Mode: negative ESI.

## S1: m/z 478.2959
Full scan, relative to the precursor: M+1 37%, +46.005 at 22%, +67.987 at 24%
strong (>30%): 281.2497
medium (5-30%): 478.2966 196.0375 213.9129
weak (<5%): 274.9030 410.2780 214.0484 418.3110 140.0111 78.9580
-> LPE 18:1, C23H46NO7P, [M-H]-; lysophosphatidylethanolamine by its class-specific fragments. Retention 2.2 min. CE 25.
Peak formulas, by exact mass: 478.2966 = C23H45NO7P- (precursor) | 281.2497 = C18H33O2-

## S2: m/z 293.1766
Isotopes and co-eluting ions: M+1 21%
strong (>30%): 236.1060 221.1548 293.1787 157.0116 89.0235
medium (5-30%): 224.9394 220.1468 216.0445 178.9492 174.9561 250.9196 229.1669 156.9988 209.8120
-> Likely formula C17H26O4 ([M-H]-, ion C17H25O4-). Confidence 0.94. Retention 3.0 min. CE 25.
Peak formulas, by exact mass: 293.1787 = C17H25O4- (precursor) | 236.1060 = C13H16O4-• | 221.1548 = C14H21O2- (C3H4O2 lost) | 220.1468 = C14H20O2-•

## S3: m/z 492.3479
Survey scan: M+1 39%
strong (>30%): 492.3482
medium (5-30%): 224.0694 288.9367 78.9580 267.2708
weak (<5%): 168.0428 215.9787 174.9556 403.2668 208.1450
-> Ion formula C25H51NO6P-; adduct and structure open. Confidence 0.97. Retention 3.1 min. CE 25.
Peak formulas, by exact mass: 492.3482 = C25H51NO6P- (precursor) | 267.2708 = C18H35O- | 224.0694 = C7H15NO5P- | 168.0428 = C4H11NO4P-

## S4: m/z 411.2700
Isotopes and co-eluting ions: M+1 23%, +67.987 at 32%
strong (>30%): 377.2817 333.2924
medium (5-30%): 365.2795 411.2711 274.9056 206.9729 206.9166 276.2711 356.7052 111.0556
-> Likely formula C22H40N2O3S ([M-H]-, ion C22H39N2O3S-). Confidence 0.91. Retention 2.8 min. CE 25.
Peak formulas, by exact mass: 411.2711 = C22H39N2O3S- (precursor) | 377.2817 = C22H37N2O3- (H2S lost) | 333.2924 = C21H37N2O- (CH2O2S lost) | 276.2711 = C19H34N-

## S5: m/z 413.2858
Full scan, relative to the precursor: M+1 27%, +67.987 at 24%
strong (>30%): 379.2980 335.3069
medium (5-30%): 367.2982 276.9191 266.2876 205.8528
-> Likely formula C22H42N2O3S ([M-H]-, ion C22H41N2O3S-). Class: Carboxylic acids and derivatives. Confidence 0.96. Retention 3.8 min. CE 25.
Peak formulas, by exact mass: 379.2980 = C22H39N2O3- (H2S lost) | 367.2982 = C21H39N2O3- (CH2S lost) | 335.3069 = C21H39N2O- (CH2O2S lost)

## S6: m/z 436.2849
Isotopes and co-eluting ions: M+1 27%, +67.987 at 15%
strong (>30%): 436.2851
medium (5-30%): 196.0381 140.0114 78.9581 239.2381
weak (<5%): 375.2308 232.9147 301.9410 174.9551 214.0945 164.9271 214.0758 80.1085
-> Ion formula C21H43NO6P-; adduct and structure open. Class: Glycerophospholipids. Confidence 0.99. Retention 2.4 min. CE 25.
Peak formulas, by exact mass: 436.2851 = C21H43NO6P- (precursor) | 375.2308 = C19H36O5P- (C2H7NO lost) | 239.2381 = C16H31O- | 196.0381 = C5H11NO5P- | 140.0114 = C2H7NO4P-

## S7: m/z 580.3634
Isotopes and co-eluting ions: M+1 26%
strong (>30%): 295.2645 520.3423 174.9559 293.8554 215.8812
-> [M+HCOO]- of LPC 19:1, C27H54NO7P (rule-based lipid annotation). Retention 2.4 min. CE 25.
Peak formulas, by exact mass: 520.3423 = C26H51NO7P- (C2H4O2 lost) | 295.2645 = C19H35O2-

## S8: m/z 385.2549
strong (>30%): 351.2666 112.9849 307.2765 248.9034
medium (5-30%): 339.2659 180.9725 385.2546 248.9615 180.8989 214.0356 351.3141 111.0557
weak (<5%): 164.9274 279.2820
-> Likely formula C20H38N2O3S ([M-H]-, ion C20H37N2O3S-). Class: Carboxylic acids and derivatives. Confidence 0.97. Retention 2.5 min. CE 25.
Peak formulas, by exact mass: 385.2546 = C20H37N2O3S- (precursor) | 351.2666 = C20H35N2O3- (H2S lost) | 339.2659 = C19H35N2O3- (CH2S lost) | 307.2765 = C19H35N2O- (CH2O2S lost) | 111.0557 = C5H7N2O-
Possible structures for C20H38N2O3S [M-H]- (probability): 0.13 CCCCCCCCCCCCCCC1NC(C(=O)NCC(=O)O)CS1 (in silico) | 0.03 CCCCCCC=CCCCCCCCNC(CS)C(=O)NCC(=O)O (in silico) | 0.84 something else

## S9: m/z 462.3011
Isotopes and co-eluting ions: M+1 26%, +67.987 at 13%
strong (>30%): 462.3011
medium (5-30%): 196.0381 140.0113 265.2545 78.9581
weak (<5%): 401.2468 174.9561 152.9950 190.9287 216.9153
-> Ion formula C23H45NO6P-; adduct and structure open. Class: Glycerophospholipids. Confidence 0.99. Retention 2.3 min. CE 25.
Peak formulas, by exact mass: 462.3011 = C23H45NO6P- (precursor) | 401.2468 = C21H38O5P- (C2H7NO lost) | 265.2545 = C18H33O- | 196.0381 = C5H11NO5P- | 140.0113 = C2H7NO4P-

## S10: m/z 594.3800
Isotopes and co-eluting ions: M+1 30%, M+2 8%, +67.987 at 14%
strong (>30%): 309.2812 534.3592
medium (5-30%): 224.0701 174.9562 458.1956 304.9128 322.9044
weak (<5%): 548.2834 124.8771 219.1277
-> Fragments are those of a lysophosphatidylcholine. Mass fits LPC 20:1, C28H56NO7P, as [M+HCOO]-. Retention 2.8 min. CE 25.
Peak formulas, by exact mass: 534.3592 = C27H53NO7P- (C2H4O2 lost) | 309.2812 = C20H37O2- | 224.0701 = C7H15NO5P-

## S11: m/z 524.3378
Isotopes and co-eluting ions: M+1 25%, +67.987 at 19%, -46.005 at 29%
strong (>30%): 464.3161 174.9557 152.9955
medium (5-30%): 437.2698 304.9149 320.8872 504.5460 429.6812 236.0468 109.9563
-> Ion formula C25H51NO8P-; adduct and structure open. Class: Glycerophospholipids. Confidence 1.00. Retention 2.3 min. CE 25.
Peak formulas, by exact mass: 464.3161 = C23H47NO6P- (C2H4O2 lost) | 437.2698 = C21H42O7P- (C4H9NO lost) | 152.9955 = C3H6O5P-

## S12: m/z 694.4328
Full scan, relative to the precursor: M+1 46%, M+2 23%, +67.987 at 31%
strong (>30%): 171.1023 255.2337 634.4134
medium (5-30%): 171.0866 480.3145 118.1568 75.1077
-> [M+HCOO]- of PC 25:1;O, C33H64NO9P. Confidence 0.98. Retention 2.3 min. CE 25.
Peak formulas, by exact mass: 255.2337 = C16H31O2- | 171.1023 = C9H15O3-

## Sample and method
Source: Homo sapiens
Mass spectrometer: ABI Sciex 6600 TripleTOF
Preparation in this study: Cells washed with PBS, extracted with cold methanol/acetonitrile (1:1), dried, redissolved in acetonitrile/water; HILIC (BEH Amide) with ammonium acetate/hydroxide and acetonitrile gradient; AB Sciex 6600 TripleTOF, positive and negative modes.
This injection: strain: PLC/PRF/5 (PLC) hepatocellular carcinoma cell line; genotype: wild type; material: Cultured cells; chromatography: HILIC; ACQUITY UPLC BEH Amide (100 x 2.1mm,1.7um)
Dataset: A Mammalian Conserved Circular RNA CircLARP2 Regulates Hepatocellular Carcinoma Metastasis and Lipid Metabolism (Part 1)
